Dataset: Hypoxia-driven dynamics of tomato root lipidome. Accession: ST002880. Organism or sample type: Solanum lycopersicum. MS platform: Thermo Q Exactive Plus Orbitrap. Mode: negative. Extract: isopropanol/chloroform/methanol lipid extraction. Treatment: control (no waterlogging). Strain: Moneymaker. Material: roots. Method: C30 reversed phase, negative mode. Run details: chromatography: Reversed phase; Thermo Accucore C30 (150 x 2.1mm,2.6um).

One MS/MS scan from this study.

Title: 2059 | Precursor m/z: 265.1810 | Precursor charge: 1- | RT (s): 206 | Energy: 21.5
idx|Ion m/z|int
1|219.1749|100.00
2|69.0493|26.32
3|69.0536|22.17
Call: Ion formula C16H25O3-; adduct and structure open. Confidence 0.99.
Peak formulas, by exact mass: m/z 219.1749 C15H23O-
